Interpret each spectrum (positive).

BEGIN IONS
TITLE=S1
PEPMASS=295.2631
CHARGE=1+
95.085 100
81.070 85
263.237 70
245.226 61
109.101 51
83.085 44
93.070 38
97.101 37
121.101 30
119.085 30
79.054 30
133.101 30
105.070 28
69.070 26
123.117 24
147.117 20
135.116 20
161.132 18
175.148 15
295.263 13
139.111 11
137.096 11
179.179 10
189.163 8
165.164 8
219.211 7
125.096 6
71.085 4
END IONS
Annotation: Ion formula C19H35O2+; adduct and structure open. Likely class: Fatty Acyls. Estimated probability 1.00. RT 921 s.
Peaks:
69.070 C5H9+
71.085 C5H11+
79.054 C6H7+
81.070 C6H9+
83.085 C6H11+
93.070 C7H9+
95.085 C7H11+
97.101 C7H13+
105.070 C8H9+
109.101 C8H13+
119.085 C9H11+
121.101 C9H13+
123.117 C9H15+
125.096 C8H13O+
133.101 C10H13+
135.116 C10H15+
137.096 C9H13O+
139.111 C9H15O+
147.117 C11H15+
161.132 C12H17+
165.164 C12H21+
179.179 C13H23+
219.211 C16H27+ (loss of C3H8O2)
245.226 C18H29+ (loss of CH6O2)
263.237 C18H31O+ (loss of CH4O)
295.263 C19H35O2+ (precursor)

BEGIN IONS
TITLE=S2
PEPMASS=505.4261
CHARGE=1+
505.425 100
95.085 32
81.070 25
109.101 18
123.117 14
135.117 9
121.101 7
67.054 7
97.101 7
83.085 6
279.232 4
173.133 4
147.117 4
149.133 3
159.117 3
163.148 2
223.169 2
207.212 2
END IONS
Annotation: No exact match. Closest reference: Protopanaxatriol, CC(C)=CCCC(C)(O)C1CCC2(C)C1C(O)CC1C3(C)CCC(O)C(C)(C)C3C(O)CC12C ([M+H]+ 477.3938), shifted by +28.0313 (+C2H4). Formula C32H56O4, [M+H]+. The scaffold is a hypothesis. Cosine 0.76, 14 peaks. RT 1119 s.
Peaks:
67.054 C5H7+
81.070 C6H9+
83.085 C6H11+
95.085 C7H11+
97.101 C7H13+
109.101 C8H13+
121.101 C9H13+
123.117 C9H15+
135.117 C10H15+
147.117 C11H15+
149.133 C11H17+
159.117 C12H15+
163.148 C12H19+
173.133 C13H17+
505.425 C32H57O4+ (precursor)

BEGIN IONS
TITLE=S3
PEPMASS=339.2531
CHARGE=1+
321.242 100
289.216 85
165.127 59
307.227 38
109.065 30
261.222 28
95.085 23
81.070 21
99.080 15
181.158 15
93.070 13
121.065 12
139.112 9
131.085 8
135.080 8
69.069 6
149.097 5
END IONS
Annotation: Ion C20H35O4+, likely [M+H]+ of C20H34O4; structure open. Estimated probability 0.96. RT 860 s.
Peaks:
69.069 C5H9+
81.070 C6H9+
93.070 C7H9+
95.085 C7H11+
99.080 C6H11O+
109.065 C7H9O+
121.065 C8H9O+
131.085 C10H11+
135.080 C9H11O+
139.112 C9H15O+
149.097 C10H13O+
165.127 C11H17O+
181.158 C12H21O+
261.222 C18H29O+ (loss of C2H6O3)
289.216 C19H29O2+ (loss of CH6O2)
307.227 C19H31O3+ (loss of CH4O)
321.242 C20H33O3+ (loss of H2O)

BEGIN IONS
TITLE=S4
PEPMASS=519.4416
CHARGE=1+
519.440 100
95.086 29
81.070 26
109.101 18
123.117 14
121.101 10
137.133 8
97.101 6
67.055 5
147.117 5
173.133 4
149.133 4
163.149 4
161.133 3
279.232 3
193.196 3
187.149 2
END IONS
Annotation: Ion formula probably C33H59O4+. Estimated probability 0.52. RT 1207 s.
Peaks:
67.055 C5H7+
81.070 C6H9+
95.086 C7H11+
97.101 C7H13+
109.101 C8H13+
121.101 C9H13+
123.117 C9H15+
137.133 C10H17+
147.117 C11H15+
149.133 C11H17+
161.133 C12H17+
163.149 C12H19+
173.133 C13H17+
187.149 C14H19+
193.196 C14H25+
279.232 C18H31O2+
519.440 C33H59O4+ (precursor)

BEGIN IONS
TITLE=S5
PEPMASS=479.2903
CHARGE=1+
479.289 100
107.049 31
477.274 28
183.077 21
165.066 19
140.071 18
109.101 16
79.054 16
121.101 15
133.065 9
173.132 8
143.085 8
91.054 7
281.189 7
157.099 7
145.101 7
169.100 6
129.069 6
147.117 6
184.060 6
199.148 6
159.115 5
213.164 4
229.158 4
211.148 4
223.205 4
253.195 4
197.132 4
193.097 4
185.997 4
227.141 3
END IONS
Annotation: Ion C29H39N2O4+, likely [M+H]+ of C29H38N2O4; structure open. Estimated probability 0.96. RT 897 s.
Peaks:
79.054 C6H7+
91.054 C7H7+
107.049 C7H7O+
109.101 C8H13+
121.101 C9H13+
129.069 C10H9+
133.065 C9H9O+
140.071 C7H10NO2+
143.085 C11H11+
145.101 C11H13+
147.117 C11H15+
165.066 C8H9N2O2+
169.100 C13H13+
173.132 C13H17+
183.077 C8H11N2O3+
184.060 C8H10NO4+
193.097 C10H13N2O2+
197.132 C15H17+
199.148 C15H19+
211.148 C16H19+
213.164 C16H21+
223.205 C15H27O+
227.141 C16H19O+
229.158 C16H21O+
253.195 C19H25+
281.189 C20H25O+
479.289 C29H39N2O4+ (precursor)
Possible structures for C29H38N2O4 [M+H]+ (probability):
Ikarugamycin, CCC1C(C)CC2C1C=CC1C3CC=CC(=O)NCCCC4NC(=O)C(=C(O)C=CC3CC12)C4=O, p=36%
pactamide C, CCC1CC2CC3C=CC=CC(=O)NCCCC4NC(=O)C(=C4O)C(=O)C=CC=CCC3C2C1C, p=13%
other, p=51%

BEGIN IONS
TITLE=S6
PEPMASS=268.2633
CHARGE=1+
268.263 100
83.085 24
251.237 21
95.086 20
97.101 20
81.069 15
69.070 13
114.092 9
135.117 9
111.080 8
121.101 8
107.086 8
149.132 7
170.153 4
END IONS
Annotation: Ion formula C17H34NO+; adduct and structure open. Estimated probability 1.00. RT 900 s.
Peaks:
69.070 C5H9+
81.069 C6H9+
83.085 C6H11+
95.086 C7H11+
97.101 C7H13+
107.086 C8H11+
111.080 C7H11O+
114.092 C6H12NO+
121.101 C9H13+
135.117 C10H15+
170.153 C10H20NO+ (loss of C7H14)
251.237 C17H31O+ (loss of NH3)
268.263 C17H34NO+ (precursor)

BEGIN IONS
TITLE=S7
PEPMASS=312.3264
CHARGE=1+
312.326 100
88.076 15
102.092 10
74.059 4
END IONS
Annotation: Ion C20H42NO+, likely [M+H]+ of C20H41NO; structure open. Estimated probability 1.00. RT 1126 s.
Peaks:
74.059 C3H8NO+
88.076 C4H10NO+
102.092 C5H12NO+
312.326 C20H42NO+ (precursor)
Possible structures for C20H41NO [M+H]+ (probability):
Icosanamide, CCCCCCCCCCCCCCCCCCCC(N)=O, p=46%
other, p=54%

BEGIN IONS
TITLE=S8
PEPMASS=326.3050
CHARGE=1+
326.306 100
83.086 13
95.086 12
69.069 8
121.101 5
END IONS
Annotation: Ion formula C20H40NO2+; adduct and structure open. Estimated probability 1.00. RT 899 s.
Peaks:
69.069 C5H9+
83.086 C6H11+
95.086 C7H11+
121.101 C9H13+
326.306 C20H40NO2+ (precursor)

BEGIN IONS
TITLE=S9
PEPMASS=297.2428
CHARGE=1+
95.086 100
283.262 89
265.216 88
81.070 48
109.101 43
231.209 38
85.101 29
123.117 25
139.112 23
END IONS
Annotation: Ion formula C18H33O3+; adduct and structure open. Estimated probability 1.00. RT 881 s.
Peaks:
81.070 C6H9+
85.101 C6H13+
95.086 C7H11+
109.101 C8H13+
123.117 C9H15+
139.112 C9H15O+
231.209 C17H27+ (loss of CH6O3)
265.216 C17H29O2+ (loss of CH4O)

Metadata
Source: Pseudoalteromonas
MS platform: impact II
Study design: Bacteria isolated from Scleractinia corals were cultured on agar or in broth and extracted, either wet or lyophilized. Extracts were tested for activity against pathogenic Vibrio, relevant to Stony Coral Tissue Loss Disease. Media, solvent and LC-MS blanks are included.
Strain: DL2-H6
Extract: Wet
Medium: agar
Dataset: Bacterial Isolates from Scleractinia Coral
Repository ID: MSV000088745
